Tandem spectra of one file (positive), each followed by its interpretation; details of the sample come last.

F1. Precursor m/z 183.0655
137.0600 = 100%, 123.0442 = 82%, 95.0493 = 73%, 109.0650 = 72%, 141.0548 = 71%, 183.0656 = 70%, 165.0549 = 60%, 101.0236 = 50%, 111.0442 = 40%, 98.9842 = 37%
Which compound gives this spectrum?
Ion formula C9H11O4+; adduct and structure open. RT 6.3 min.
Fragment ions: 183.0656 C9H11O4+ (precursor); 165.0549 C9H9O3+ (H2O lost); 141.0548 C7H9O3+ (C2H2O lost); 137.0600 C8H9O2+ (CH2O2 lost); 123.0442 C7H7O2+ (C2H4O2 lost); 111.0442 C6H7O2+ (C3H4O2 lost); 109.0650 C7H9O+ (C2H2O3 lost); 101.0236 C4H5O3+ (C5H6O lost); 95.0493 C6H7O+ (C3H4O3 lost)

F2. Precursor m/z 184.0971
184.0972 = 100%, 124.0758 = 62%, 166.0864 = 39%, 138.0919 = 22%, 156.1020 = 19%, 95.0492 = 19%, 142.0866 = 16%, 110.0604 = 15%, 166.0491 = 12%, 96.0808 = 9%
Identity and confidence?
Ion formula C9H14NO3+; adduct and structure open. RT 6.3 min.
Fragment ions: 184.0972 C9H14NO3+ (precursor); 166.0864 C9H12NO2+ (H2O lost); 156.1020 C8H14NO2+ (CO lost); 142.0866 C7H12NO2+ (C2H2O lost); 138.0919 C8H12NO+ (CH2O2 lost); 124.0758 C7H10NO+ (C2H4O2 lost); 110.0604 C6H8NO+ (C3H6O2 lost); 96.0808 C6H10N+ (C3H4O3 lost); 95.0492 C6H7O+ (C3H7NO2 lost)

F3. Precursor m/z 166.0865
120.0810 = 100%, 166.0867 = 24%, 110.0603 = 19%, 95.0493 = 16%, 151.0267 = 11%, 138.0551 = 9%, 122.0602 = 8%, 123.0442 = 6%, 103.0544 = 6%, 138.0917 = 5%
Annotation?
Ion formula C9H12NO2+; adduct and structure open. May be an in-source fragment. RT 6.4 min.
Fragment ions: 166.0867 C9H12NO2+ (precursor); 138.0917 C8H12NO+ (CO lost); 138.0551 C7H8NO2+ (C2H4 lost); 123.0442 C7H7O2+ (C2H5N lost); 122.0602 C7H8NO+ (C2H4O lost); 120.0810 C8H10N+ (CH2O2 lost); 110.0603 C6H8NO+ (C3H4O lost); 103.0544 C8H7+ (CH5NO2 lost); 95.0493 C6H7O+ (C3H5NO lost)

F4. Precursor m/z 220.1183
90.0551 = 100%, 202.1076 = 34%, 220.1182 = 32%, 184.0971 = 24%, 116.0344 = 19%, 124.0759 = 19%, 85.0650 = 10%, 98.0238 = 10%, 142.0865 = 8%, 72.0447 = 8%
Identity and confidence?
[M+H]+ of pantothenic acid (C9H17NO5); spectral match. CC(C)(CO)C(O)C(=O)NCCC(=O)O. Compound class: Organic oxygen compounds > Organooxygen compounds. RT 6.4 min.
Fragment ions: 220.1182 C9H18NO5+ (precursor); 202.1076 C9H16NO4+ (H2O lost); 184.0971 C9H14NO3+ (2 H2O lost); 142.0865 C7H12NO2+ (C2H6O3 lost); 124.0759 C7H10NO+ (C2H8O4 lost); 116.0344 C4H6NO3+ (C5H12O2 lost); 98.0238 C4H4NO2+ (C5H14O3 lost); 90.0551 C3H8NO2+ (C6H10O3 lost); 85.0650 C5H9O+ (C4H9NO4 lost); 72.0447 C3H6NO+ (C6H12O4 lost)

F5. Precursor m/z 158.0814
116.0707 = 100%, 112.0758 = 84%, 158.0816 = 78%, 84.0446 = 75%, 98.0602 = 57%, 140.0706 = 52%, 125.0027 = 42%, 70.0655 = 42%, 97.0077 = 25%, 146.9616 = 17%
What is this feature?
Ion formula C7H12NO3+; adduct and structure open. RT 6.5 min.
Fragment ions: 158.0816 C7H12NO3+ (precursor); 140.0706 C7H10NO2+ (H2O lost); 116.0707 C5H10NO2+ (C2H2O lost); 112.0758 C6H10NO+ (CH2O2 lost); 98.0602 C5H8NO+ (C2H4O2 lost); 84.0446 C4H6NO+ (C3H6O2 lost); 70.0655 C4H8N+ (C3H4O3 lost)
Chance of each structure for C7H11NO3 [M+H]+: N-acetylproline, CC(=O)N1CCCC1C(=O)O 0.07; 1-acetylpyrrolidine-3-carboxylic acid, CC(=O)N1CCC(C(=O)O)C1 0.05; something else 0.88

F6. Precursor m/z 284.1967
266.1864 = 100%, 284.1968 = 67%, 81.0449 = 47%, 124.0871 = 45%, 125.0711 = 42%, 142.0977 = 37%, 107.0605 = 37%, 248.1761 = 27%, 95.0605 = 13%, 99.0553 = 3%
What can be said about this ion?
Likely formula C14H25N3O3 ([M+H]+, ion C14H26N3O3+). RT 6.6 min.
Fragment ions: 284.1968 C14H26N3O3+ (precursor); 266.1864 C14H24N3O2+ (H2O lost); 248.1761 C14H22N3O+ (2 H2O lost); 142.0977 C6H12N3O+ (C8H14O2 lost); 125.0711 C6H9N2O+ (C8H17NO2 lost); 124.0871 C6H10N3+ (C8H16O3 lost); 107.0605 C6H7N2+ (C8H19NO3 lost); 95.0605 C5H7N2+ (C9H19NO3 lost); 81.0449 C4H5N2+
Chance of each structure for C14H25N3O3 [M+H]+: CCCCCC(O)CC(=O)NC(CO)Cc1cnc[nH]1 (in silico) 0.07; CCC(O)CCCCC(=O)NC(CO)Cc1cnc[nH]1 (in silico) 0.03; O=C(CCCCCCCO)NC(CO)Cc1cnc[nH]1 (in silico) 0.03; something else 0.87

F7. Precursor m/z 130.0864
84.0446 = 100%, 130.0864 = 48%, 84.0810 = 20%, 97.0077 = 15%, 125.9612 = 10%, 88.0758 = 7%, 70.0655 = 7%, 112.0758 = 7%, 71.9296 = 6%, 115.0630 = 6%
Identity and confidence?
Ion formula C6H12NO2+; adduct and structure open. RT 6.6 min.
Fragment ions: 130.0864 C6H12NO2+ (precursor); 112.0758 C6H10NO+ (H2O lost); 88.0758 C4H10NO+ (C2H2O lost); 84.0810 C5H10N+ (CH2O2 lost); 84.0446 C4H6NO+ (C2H6O lost); 70.0655 C4H8N+ (C2H4O2 lost)

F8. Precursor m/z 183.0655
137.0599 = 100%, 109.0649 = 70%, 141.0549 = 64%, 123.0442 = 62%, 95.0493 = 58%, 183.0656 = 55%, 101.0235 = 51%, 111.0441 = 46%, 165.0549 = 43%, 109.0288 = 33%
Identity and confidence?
Ion formula C9H11O4+; adduct and structure open. RT 6.6 min.
Fragment ions: 183.0656 C9H11O4+ (precursor); 165.0549 C9H9O3+ (H2O lost); 141.0549 C7H9O3+ (C2H2O lost); 137.0599 C8H9O2+ (CH2O2 lost); 123.0442 C7H7O2+ (C2H4O2 lost); 111.0441 C6H7O2+ (C3H4O2 lost); 109.0649 C7H9O+ (C2H2O3 lost); 109.0288 C6H5O2+ (C3H6O2 lost); 101.0235 C4H5O3+ (C5H6O lost); 95.0493 C6H7O+ (C3H4O3 lost)

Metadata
Species named by the depositors: Solanum lycopersicum
Mass spectrometer: Q Exactive
Method: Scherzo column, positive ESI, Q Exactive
Extract: methanol-water (1:1)
Data set: Tomato Endophyte Positive Mode
